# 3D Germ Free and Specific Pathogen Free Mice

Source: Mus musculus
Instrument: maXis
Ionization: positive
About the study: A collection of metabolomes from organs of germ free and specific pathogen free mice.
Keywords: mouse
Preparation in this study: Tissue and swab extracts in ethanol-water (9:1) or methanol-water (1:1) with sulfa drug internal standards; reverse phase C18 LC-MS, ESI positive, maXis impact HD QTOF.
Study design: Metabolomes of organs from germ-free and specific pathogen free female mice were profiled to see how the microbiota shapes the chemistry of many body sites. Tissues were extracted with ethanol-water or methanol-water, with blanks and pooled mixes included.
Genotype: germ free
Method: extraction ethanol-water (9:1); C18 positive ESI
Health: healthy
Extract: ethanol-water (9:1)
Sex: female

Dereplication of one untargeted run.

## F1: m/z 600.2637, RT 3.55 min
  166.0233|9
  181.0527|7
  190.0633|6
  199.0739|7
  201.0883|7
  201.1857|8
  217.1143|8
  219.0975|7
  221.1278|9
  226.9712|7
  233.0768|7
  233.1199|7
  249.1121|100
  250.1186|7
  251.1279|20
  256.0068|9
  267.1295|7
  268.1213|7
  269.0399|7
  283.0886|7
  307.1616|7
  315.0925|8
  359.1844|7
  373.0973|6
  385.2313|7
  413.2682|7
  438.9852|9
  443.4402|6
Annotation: [M+NH4]+ of C28H38O13: Lyoniresinol 9'-glucoside, COc1cc(C2c3c(cc(OC)c(O)c3OC)CC(CO)C2COC2OC(CO)C(O)C(O)C2O)cc(OC)c1O, or an isomer much like it. Confidence 0.90.
Possible structures for C28H38O13 [M+NH4]+ (probability): Lyoniresinol 9'-glucoside, COc1cc(C2c3c(cc(OC)c(O)c3OC)CC(CO)C2COC2OC(CO)C(O)C(O)C2O)cc(OC)c1O 0.25 | COc1cc(C2c3c(cc(OC)c(OC)c3O)CC(CO)C2COC2OC(CO)C(O)C(O)C2O)cc(OC)c1O 0.20 | COc1cc(C2c3c(cc(OC)c(OC)c3O)CC(COC3OC(CO)C(O)C(O)C3O)C2CO)cc(O)c1OC 0.11 | Lyoniresinol 9-glucoside, COc1cc(C2c3c(cc(OC)c(O)c3OC)CC(COC3OC(CO)C(O)C(O)C3O)C2CO)cc(OC)c1O 0.05 | COc1cc(C2c3cc(OC)c(O)c(OC)c3CC(CO)C2COC2OC(CO)C(O)C(O)C2O)cc(OC)c1O 0.03 | something else 0.36

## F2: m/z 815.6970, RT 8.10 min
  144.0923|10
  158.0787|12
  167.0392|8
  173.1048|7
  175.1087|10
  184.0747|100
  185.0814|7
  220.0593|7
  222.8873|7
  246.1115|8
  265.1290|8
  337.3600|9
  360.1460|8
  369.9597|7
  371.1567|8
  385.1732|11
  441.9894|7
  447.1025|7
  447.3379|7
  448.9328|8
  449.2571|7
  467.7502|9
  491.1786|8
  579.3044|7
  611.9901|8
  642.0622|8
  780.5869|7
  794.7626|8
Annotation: Fragments are those of a sphingomyelin. Mass fits SM 42:1;O2, C47H95N2O6P, as [M+H]+.
